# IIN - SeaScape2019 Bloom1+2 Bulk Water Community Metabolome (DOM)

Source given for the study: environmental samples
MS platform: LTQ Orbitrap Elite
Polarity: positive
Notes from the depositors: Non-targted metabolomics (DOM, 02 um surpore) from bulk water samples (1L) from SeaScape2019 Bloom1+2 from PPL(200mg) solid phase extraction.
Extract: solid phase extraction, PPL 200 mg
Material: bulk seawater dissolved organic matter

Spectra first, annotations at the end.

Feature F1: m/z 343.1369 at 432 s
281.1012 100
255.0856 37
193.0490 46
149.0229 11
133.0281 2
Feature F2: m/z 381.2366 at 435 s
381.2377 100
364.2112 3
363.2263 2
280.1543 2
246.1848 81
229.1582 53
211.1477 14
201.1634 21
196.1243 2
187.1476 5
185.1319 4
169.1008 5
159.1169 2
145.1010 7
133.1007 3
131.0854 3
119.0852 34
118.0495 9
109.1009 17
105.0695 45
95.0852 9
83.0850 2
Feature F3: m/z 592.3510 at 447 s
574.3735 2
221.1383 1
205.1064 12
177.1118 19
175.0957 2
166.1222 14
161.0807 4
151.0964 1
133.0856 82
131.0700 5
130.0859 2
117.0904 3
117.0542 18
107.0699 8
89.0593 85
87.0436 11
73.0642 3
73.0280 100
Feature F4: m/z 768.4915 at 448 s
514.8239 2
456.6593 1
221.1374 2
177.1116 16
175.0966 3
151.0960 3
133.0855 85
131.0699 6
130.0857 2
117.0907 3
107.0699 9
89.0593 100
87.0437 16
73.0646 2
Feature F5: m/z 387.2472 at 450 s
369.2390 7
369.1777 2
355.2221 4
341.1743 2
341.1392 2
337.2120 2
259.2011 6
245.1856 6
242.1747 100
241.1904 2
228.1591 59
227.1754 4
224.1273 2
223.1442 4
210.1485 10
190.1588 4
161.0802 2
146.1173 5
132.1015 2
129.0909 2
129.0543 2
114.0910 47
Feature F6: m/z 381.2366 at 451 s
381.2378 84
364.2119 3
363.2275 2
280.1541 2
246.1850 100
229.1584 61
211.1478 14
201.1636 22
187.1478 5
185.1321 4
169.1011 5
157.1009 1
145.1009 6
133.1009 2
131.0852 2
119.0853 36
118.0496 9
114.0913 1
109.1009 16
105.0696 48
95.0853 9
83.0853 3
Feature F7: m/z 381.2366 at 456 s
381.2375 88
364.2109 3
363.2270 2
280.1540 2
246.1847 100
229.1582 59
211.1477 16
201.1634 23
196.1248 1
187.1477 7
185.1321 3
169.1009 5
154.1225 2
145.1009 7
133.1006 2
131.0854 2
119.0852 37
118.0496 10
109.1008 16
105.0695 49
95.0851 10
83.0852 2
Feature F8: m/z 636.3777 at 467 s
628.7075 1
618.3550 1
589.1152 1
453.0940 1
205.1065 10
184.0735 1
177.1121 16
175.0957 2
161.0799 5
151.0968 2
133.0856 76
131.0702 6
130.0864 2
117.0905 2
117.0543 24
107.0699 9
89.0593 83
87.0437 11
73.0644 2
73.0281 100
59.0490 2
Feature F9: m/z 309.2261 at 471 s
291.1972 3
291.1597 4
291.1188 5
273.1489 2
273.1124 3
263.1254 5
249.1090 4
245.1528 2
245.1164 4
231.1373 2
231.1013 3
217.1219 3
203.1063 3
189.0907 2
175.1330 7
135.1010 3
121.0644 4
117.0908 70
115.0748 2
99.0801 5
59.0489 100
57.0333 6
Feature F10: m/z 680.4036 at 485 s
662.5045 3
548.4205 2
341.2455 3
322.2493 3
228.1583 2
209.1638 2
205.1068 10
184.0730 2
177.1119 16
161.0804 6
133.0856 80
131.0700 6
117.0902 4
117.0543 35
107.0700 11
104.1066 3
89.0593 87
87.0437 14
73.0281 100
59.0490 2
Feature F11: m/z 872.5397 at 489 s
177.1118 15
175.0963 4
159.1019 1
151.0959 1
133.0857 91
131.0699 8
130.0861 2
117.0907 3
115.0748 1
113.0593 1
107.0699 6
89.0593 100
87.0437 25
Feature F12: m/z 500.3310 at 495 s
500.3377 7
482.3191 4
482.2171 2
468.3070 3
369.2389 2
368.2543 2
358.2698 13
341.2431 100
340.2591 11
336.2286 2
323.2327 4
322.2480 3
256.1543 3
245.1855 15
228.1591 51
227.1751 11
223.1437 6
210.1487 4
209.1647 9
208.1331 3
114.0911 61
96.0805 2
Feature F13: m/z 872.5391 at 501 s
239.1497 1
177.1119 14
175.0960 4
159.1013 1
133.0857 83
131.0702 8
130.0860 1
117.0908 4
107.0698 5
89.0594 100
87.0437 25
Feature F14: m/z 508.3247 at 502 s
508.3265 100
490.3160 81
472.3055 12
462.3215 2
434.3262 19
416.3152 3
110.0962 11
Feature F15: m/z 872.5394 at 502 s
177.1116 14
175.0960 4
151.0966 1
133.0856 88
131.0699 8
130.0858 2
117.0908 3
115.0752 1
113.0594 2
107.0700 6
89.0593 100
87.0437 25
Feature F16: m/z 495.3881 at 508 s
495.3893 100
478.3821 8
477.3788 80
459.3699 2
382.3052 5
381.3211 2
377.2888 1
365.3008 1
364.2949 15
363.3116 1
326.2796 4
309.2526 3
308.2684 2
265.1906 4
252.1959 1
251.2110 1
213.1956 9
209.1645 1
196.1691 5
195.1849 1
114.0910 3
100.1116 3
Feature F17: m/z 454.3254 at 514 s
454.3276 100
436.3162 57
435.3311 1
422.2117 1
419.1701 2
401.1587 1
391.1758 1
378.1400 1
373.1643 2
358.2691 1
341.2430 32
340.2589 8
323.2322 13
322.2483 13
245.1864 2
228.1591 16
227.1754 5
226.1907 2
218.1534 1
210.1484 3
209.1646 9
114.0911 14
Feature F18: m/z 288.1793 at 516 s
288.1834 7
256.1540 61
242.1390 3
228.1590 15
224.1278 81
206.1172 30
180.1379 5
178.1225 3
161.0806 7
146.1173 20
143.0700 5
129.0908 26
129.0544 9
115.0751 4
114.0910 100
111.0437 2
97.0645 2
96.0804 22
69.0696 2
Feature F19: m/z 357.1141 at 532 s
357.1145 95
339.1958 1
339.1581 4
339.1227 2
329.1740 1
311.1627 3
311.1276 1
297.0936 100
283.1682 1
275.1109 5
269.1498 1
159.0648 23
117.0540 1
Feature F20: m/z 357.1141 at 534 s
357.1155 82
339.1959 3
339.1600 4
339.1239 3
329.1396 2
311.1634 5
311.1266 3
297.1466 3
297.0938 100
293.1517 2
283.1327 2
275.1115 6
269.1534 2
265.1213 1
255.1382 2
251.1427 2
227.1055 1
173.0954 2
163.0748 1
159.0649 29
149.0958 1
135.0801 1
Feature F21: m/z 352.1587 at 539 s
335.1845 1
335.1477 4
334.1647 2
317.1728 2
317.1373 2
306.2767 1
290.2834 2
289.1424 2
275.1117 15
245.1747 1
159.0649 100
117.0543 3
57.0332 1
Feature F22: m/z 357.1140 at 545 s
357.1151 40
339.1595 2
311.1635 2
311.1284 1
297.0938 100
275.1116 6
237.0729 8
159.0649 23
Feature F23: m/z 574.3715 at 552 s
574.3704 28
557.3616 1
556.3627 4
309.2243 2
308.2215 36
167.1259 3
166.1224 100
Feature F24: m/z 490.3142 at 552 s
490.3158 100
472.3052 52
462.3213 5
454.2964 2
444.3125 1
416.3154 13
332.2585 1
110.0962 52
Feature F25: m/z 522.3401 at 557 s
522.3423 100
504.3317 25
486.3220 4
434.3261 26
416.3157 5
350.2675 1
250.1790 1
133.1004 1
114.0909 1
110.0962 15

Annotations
F1 (343.1369): Ion C16H23O8+, likely [M+H]+ of C16H22O8; structure open. Class: Benzene and substituted derivatives.
Peaks:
m/z 149.0229 C8H5O3+
m/z 193.0490 C10H9O4+
m/z 255.0856 C12H15O6+ (loss of C4H8O2)
m/z 281.1012 C14H17O6+ (loss of C2H6O2)
Candidates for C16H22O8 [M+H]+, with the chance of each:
bis[2-(2-hydroxyethoxy)ethyl] benzene-1,3-dicarboxylate, O=C(OCCOCCO)c1cccc(C(=O)OCCOCCO)c1, p=0.11
bis[2-(2-hydroxyethoxy)ethyl] benzene-1,4-dicarboxylate, O=C(OCCOCCO)c1ccc(C(=O)OCCOCCO)cc1, p=0.10
other, p=0.79
F2 (381.2366): Level 4: C20H32N2O5 | [M+H]+.
Peaks:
m/z 95.0852 C7H11+
m/z 105.0695 C8H9+
m/z 109.1009 C8H13+
m/z 118.0495 C4H8NO3+
m/z 119.0852 C9H11+
m/z 145.1010 C11H13+
m/z 169.1008 C13H13+
m/z 185.1319 C14H17+
m/z 187.1476 C14H19+
m/z 201.1634 C15H21+
m/z 229.1582 C16H21O+
m/z 246.1848 C16H24NO+
m/z 381.2377 C20H33N2O5+ precursor
F3 (592.3510): Ion C25H54NO14+, likely [M+NH4]+ of C25H50O14; structure open. Class: Carboxylic acids and derivatives.
Peaks:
m/z 73.0280 C3H5O2+
m/z 87.0436 C4H7O2+
m/z 89.0593 C4H9O2+
m/z 107.0699 C4H11O3+
m/z 117.0542 C5H9O3+
m/z 131.0700 C6H11O3+
m/z 133.0856 C6H13O3+
m/z 161.0807 C7H13O4+
m/z 166.1222 C10H16NO+
m/z 177.1118 C8H17O4+
m/z 205.1064 C9H17O5+
Candidates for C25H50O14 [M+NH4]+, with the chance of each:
O=COCCOCCOCCOCCOCCOCCOCCOCCOCCOCCOCCOCCO (in silico), p=0.19
COC(=O)COCCOCCOCCOCCOCCOCCOCCOCCOCCOCCOCCO, p=0.05
O=C(O)CCOCCOCCOCCOCCOCCOCCOCCOCCOCCOCCOCCO, p=0.04
other, p=0.72
F4 (768.4915): Ion C34H74NO17+, likely [M+NH4]+ of C34H70O17; structure open. Class: Organooxygen compounds.
Peaks:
m/z 87.0437 C4H7O2+
m/z 89.0593 C4H9O2+
m/z 107.0699 C4H11O3+
m/z 131.0699 C6H11O3+
m/z 133.0855 C6H13O3+
m/z 177.1116 C8H17O4+
Candidates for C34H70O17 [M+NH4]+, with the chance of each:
CCC(CO)(COCCOCCOCCOCCOCCOCCOCCO)COCCOCCOCCOCCOCCOCCOCCO (in silico), p=0.07
CCC(COCCOCCOCCOCCO)(COCCOCCOCCOCCOCCO)COCCOCCOCCOCCOCCO (in silico), p=0.04
other, p=0.89
F5 (387.2472): Ion C19H35N2O6+, likely [M+H]+ of C19H34N2O6; structure open.
Peaks:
m/z 114.0910 C6H12NO+
m/z 146.1173 C7H16NO2+
m/z 210.1485 C12H20NO2+
m/z 223.1442 C12H19N2O2+
m/z 228.1591 C12H22NO3+
m/z 242.1747 C13H24NO3+
m/z 245.1856 C12H25N2O3+
m/z 259.2011 C13H27N2O3+
m/z 355.2221 C18H31N2O5+ (loss of CH4O)
Candidates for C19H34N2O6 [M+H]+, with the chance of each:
COC(=O)CCCCCNC(=O)CCCCCNC(=O)CCCCC(=O)O (in silico), p=0.16
other, p=0.84
F6 (381.2366): Best formula C20H32N2O5 as [M+H]+; not identified further.
Peaks:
m/z 95.0853 C7H11+
m/z 105.0696 C8H9+
m/z 109.1009 C8H13+
m/z 118.0496 C4H8NO3+
m/z 119.0853 C9H11+
m/z 145.1009 C11H13+
m/z 169.1011 C13H13+
m/z 187.1478 C14H19+
m/z 201.1636 C15H21+
m/z 229.1584 C16H21O+
m/z 246.1850 C16H24NO+
m/z 381.2378 C20H33N2O5+ precursor
F7 (381.2366): Formula C20H32N2O5 ([M+H]+), rings plus double bonds: 6. No structure assigned.
Peaks:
m/z 95.0851 C7H11+
m/z 105.0695 C8H9+
m/z 109.1008 C8H13+
m/z 118.0496 C4H8NO3+
m/z 119.0852 C9H11+
m/z 145.1009 C11H13+
m/z 169.1009 C13H13+
m/z 187.1477 C14H19+
m/z 201.1634 C15H21+
m/z 229.1582 C16H21O+
m/z 246.1847 C16H24NO+
m/z 381.2375 C20H33N2O5+ precursor
F8 (636.3777): Ion C27H58NO15+, likely [M+NH4]+ of C27H54O15; structure open. Class: Carboxylic acids and derivatives. Confidence 0.98.
Peaks:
m/z 73.0281 C3H5O2+
m/z 87.0437 C4H7O2+
m/z 89.0593 C4H9O2+
m/z 107.0699 C4H11O3+
m/z 117.0543 C5H9O3+
m/z 131.0702 C6H11O3+
m/z 133.0856 C6H13O3+
m/z 161.0799 C7H13O4+
m/z 177.1121 C8H17O4+
m/z 205.1065 C9H17O5+
Candidates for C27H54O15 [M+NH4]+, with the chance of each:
O=C(O)CCOCCOCCOCCOCCOCCOCCOCCOCCOCCOCCOCCOCCO, p=0.16
O=COCCOCCOCCOCCOCCOCCOCCOCCOCCOCCOCCOCCOCCO (in silico), p=0.11
COC(=O)COCCOCCOCCOCCOCCOCCOCCOCCOCCOCCOCCOCCO, p=0.07
other, p=0.66
F9 (309.2261): Ion C15H33O6+, likely [M+H]+ of C15H32O6; structure open. Class: Organooxygen compounds.
Peaks:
m/z 57.0333 C3H5O+
m/z 59.0489 C3H7O+
m/z 99.0801 C6H11O+
m/z 117.0908 C6H13O2+
m/z 175.1330 C9H19O3+
Candidates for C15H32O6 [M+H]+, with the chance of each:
PPG (5), CC(O)COC(C)COC(C)COC(C)COC(C)CO, p=0.30
CC(O)COCC(C)OC(C)COCC(C)OC(C)CO, p=0.04
CC(O)COC(C)COCC(C)OCC(C)OCC(C)O, p=0.04
other, p=0.62
F10 (680.4036): Ion C29H62NO16+, likely [M+NH4]+ of C29H58O16; structure open. Class: Carboxylic acids and derivatives.
Peaks:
m/z 73.0281 C3H5O2+
m/z 87.0437 C4H7O2+
m/z 89.0593 C4H9O2+
m/z 107.0700 C4H11O3+
m/z 117.0543 C5H9O3+
m/z 117.0902 C6H13O2+
m/z 131.0700 C6H11O3+
m/z 133.0856 C6H13O3+
m/z 161.0804 C7H13O4+
m/z 177.1119 C8H17O4+
m/z 205.1068 C9H17O5+
Candidates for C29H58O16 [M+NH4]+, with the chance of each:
O=COCCOCCOCCOCCOCCOCCOCCOCCOCCOCCOCCOCCOCCOCCO (in silico), p=0.18
O=C(O)CCOCCOCCOCCOCCOCCOCCOCCOCCOCCOCCOCCOCCOCCO, p=0.07
COC(=O)COCCOCCOCCOCCOCCOCCOCCOCCOCCOCCOCCOCCOCCO, p=0.04
other, p=0.71
F11 (872.5397): Ion C38H82NO20+, likely [M+NH4]+ of C38H78O20; structure open. Class: Organooxygen compounds.
Peaks:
m/z 87.0437 C4H7O2+
m/z 89.0593 C4H9O2+
m/z 107.0699 C4H11O3+
m/z 131.0699 C6H11O3+
m/z 133.0857 C6H13O3+
m/z 177.1118 C8H17O4+
Candidates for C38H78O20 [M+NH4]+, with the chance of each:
OCCOCCOCCOCCOCCOCCOCCOCCOCCOCCOCCOCCOCCOCCOCCOCCOCCOCCOCCO, p=0.61
other, p=0.39
F12 (500.3310): Ion C25H46N3O7+, likely [M+H]+ of C25H45N3O7; structure open. Class: Fatty Acyls. Confidence 0.97.
Peaks:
m/z 114.0911 C6H12NO+
m/z 209.1647 C12H21N2O+
m/z 223.1437 C12H19N2O2+
m/z 227.1751 C12H23N2O2+
m/z 228.1591 C12H22NO3+
m/z 245.1855 C12H25N2O3+
m/z 340.2591 C18H34N3O3+
m/z 341.2431 C18H33N2O4+
m/z 358.2698 C18H36N3O4+
m/z 500.3377 C25H46N3O7+ precursor
Candidates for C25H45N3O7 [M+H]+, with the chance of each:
COC(=O)CCCCC(=O)NCCCCCC(=O)NCCCCCC(=O)NCCCCCC(=O)O (in silico), p=0.13
other, p=0.87
F13 (872.5391): Ion C38H82NO20+, likely [M+NH4]+ of C38H78O20; structure open. Class: Organooxygen compounds. Confidence 0.92.
Peaks:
m/z 87.0437 C4H7O2+
m/z 89.0594 C4H9O2+
m/z 107.0698 C4H11O3+
m/z 117.0908 C6H13O2+
m/z 131.0702 C6H11O3+
m/z 133.0857 C6H13O3+
m/z 177.1119 C8H17O4+
Candidates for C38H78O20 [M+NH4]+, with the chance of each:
OCCOCCOCCOCCOCCOCCOCCOCCOCCOCCOCCOCCOCCOCCOCCOCCOCCOCCOCCO, p=0.61
other, p=0.39
F14 (508.3247): Composition C28H46NO7+; not identified further.
Peaks:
m/z 110.0962 C7H12N+
m/z 434.3262 C26H44NO4+ (loss of C2H2O3)
m/z 472.3055 C28H42NO5+ (loss of 2 H2O)
m/z 490.3160 C28H44NO6+ (loss of H2O)
m/z 508.3265 C28H46NO7+ precursor
F15 (872.5394): Ion C38H82NO20+, likely [M+NH4]+ of C38H78O20; structure open. Class: Organooxygen compounds.
Peaks:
m/z 87.0437 C4H7O2+
m/z 89.0593 C4H9O2+
m/z 107.0700 C4H11O3+
m/z 131.0699 C6H11O3+
m/z 133.0856 C6H13O3+
m/z 177.1116 C8H17O4+
Candidates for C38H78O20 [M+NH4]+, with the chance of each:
OCCOCCOCCOCCOCCOCCOCCOCCOCCOCCOCCOCCOCCOCCOCCOCCOCCOCCOCCO, p=0.61
other, p=0.39
F16 (495.3881): Ion C27H51N4O4+, likely [M+H]+ of C27H50N4O4; structure open. Class: Lactams. Confidence 0.90.
Peaks:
m/z 100.1116 C6H14N+
m/z 196.1691 C12H22NO+
m/z 213.1956 C12H25N2O+
m/z 265.1906 C15H25N2O2+
m/z 326.2796 C18H36N3O2+
m/z 364.2949 C21H38N3O2+
m/z 382.3052 C21H40N3O3+
m/z 477.3788 C27H49N4O3+ (loss of H2O)
m/z 495.3893 C27H51N4O4+ precursor
F17 (454.3254): Ion C24H44N3O5+, likely [M+H]+ of C24H43N3O5; structure open.
Peaks:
m/z 114.0911 C6H12NO+
m/z 209.1646 C12H21N2O+
m/z 210.1484 C12H20NO2+
m/z 227.1754 C12H23N2O2+
m/z 228.1591 C12H22NO3+
m/z 322.2483 C18H32N3O2+
m/z 323.2322 C18H31N2O3+
m/z 340.2589 C18H34N3O3+
m/z 341.2430 C18H33N2O4+
m/z 436.3162 C24H42N3O4+ (loss of H2O)
m/z 454.3276 C24H44N3O5+ precursor
Candidates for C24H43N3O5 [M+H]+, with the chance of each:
O=C1CCCCCNC(=O)CCCCCOC(=O)CCCCCNC(=O)CCCCCN1 (in silico), p=0.19
other, p=0.81
F18 (288.1793): Ion C14H26NO5+, likely [M+H]+ of C14H25NO5; structure open. Class: Fatty Acyls.
Peaks:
m/z 96.0804 C6H10N+
m/z 114.0910 C6H12NO+
m/z 129.0544 C6H9O3+
m/z 129.0908 C7H13O2+
m/z 143.0700 C7H11O3+
m/z 146.1173 C7H16NO2+
m/z 161.0806 C7H13O4+
m/z 180.1379 C11H18NO+
m/z 206.1172 C12H16NO2+ (loss of C2H10O3)
m/z 224.1278 C12H18NO3+ (loss of C2H8O2)
m/z 228.1590 C12H22NO3+ (loss of C2H4O2)
m/z 256.1540 C13H22NO4+ (loss of CH4O)
m/z 288.1834 C14H26NO5+ precursor
Candidates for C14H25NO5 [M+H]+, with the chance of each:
COC(=O)CCCCCNC(=O)CCCCCC(=O)O (in silico), p=0.10
COC(=O)CCCCCNC(=O)CCCCC(=O)OC (in silico), p=0.05
other, p=0.85
F19 (357.1141): Ion C14H22NaO9+, likely [M+Na]+ of C14H22O9; structure open. Confidence 0.99.
Peaks:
m/z 159.0648 C7H11O4+
m/z 297.0936 C12H18NaO7+ (loss of C2H4O2)
m/z 357.1145 C14H22NaO9+ precursor
Candidates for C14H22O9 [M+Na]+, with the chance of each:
[2-acetyloxy-3-(2,3-diacetyloxypropoxy)propyl] acetate, CC(=O)OCC(COCC(COC(C)=O)OC(C)=O)OC(C)=O, p=0.43
CC(=O)OCC(COC(C)=O)OCC(COC(C)=O)OC(C)=O, p=0.13
CC(=O)OCC(COC(C)=O)OC(COC(C)=O)COC(C)=O, p=0.09
other, p=0.35
F20 (357.1141): Ion C14H22NaO9+, likely [M+Na]+ of C14H22O9; structure open. Confidence 0.95.
Peaks:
m/z 159.0649 C7H11O4+
m/z 275.1115 C12H19O7+ (loss of C2H3NaO2)
m/z 297.0938 C12H18NaO7+ (loss of C2H4O2)
m/z 357.1155 C14H22NaO9+ precursor
Candidates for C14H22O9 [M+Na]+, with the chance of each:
[2-acetyloxy-3-(2,3-diacetyloxypropoxy)propyl] acetate, CC(=O)OCC(COCC(COC(C)=O)OC(C)=O)OC(C)=O, p=0.43
CC(=O)OCC(COC(C)=O)OCC(COC(C)=O)OC(C)=O, p=0.13
CC(=O)OCC(COC(C)=O)OC(COC(C)=O)COC(C)=O, p=0.09
other, p=0.35
F21 (352.1587): Ion C14H26NO9+, likely [M+NH4]+ of C14H22O9; structure open.
Peaks:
m/z 159.0649 C7H11O4+
m/z 275.1117 C12H19O7+ (loss of C2H7NO2)
Candidates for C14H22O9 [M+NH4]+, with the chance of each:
[2-acetyloxy-3-(2,3-diacetyloxypropoxy)propyl] acetate, CC(=O)OCC(COCC(COC(C)=O)OC(C)=O)OC(C)=O, p=0.45
CC(=O)OCC(COC(C)=O)OC(COC(C)=O)COC(C)=O, p=0.13
CC(=O)OCC(COC(C)=O)OCC(COC(C)=O)OC(C)=O, p=0.09
other, p=0.33
F22 (357.1140): Ion C14H22NaO9+, likely [M+Na]+ of C14H22O9; structure open.
Peaks:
m/z 159.0649 C7H11O4+
m/z 237.0729 C10H14NaO5+
m/z 275.1116 C12H19O7+ (loss of C2H3NaO2)
m/z 297.0938 C12H18NaO7+ (loss of C2H4O2)
m/z 357.1151 C14H22NaO9+ precursor
Candidates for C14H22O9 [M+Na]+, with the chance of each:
[2-acetyloxy-3-(2,3-diacetyloxypropoxy)propyl] acetate, CC(=O)OCC(COCC(COC(C)=O)OC(C)=O)OC(C)=O, p=0.43
CC(=O)OCC(COC(C)=O)OCC(COC(C)=O)OC(C)=O, p=0.13
CC(=O)OCC(COC(C)=O)OC(COC(C)=O)COC(C)=O, p=0.09
other, p=0.35
F23 (574.3715): Best ion formula, uncertain: C33H52NO7+. Another ion of the same compound would help confirm this. Confidence 0.64.
Peaks:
m/z 166.1224 C10H16NO+
m/z 308.2215 C18H30NO3+
m/z 556.3627 C33H50NO6+ (loss of H2O)
m/z 574.3704 C33H52NO7+ precursor
F24 (490.3142): Composition C28H44NO6+; not identified further. Confidence 1.00.
Peaks:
m/z 110.0962 C7H12N+
m/z 416.3154 C26H42NO3+ (loss of C2H2O3)
m/z 462.3213 C27H44NO5+ (loss of CO)
m/z 472.3052 C28H42NO5+ (loss of H2O)
m/z 490.3158 C28H44NO6+ precursor
Candidates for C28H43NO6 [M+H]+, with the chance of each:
Borrelidin, CC1CC(C)CC(C)C(O)C(C#N)=CC=CCC(C2CCCC2C(=O)O)OC(=O)CC(O)C(C)C1, p=0.14
other, p=0.86
F25 (522.3401): Best ion formula, uncertain: C29H48NO7+.
Peaks:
m/z 110.0962 C7H12N+
m/z 416.3157 C26H42NO3+
m/z 434.3261 C26H44NO4+ (loss of C3H4O3)
m/z 486.3220 C29H44NO5+ (loss of 2 H2O)
m/z 504.3317 C29H46NO6+ (loss of H2O)
m/z 522.3423 C29H48NO7+ precursor
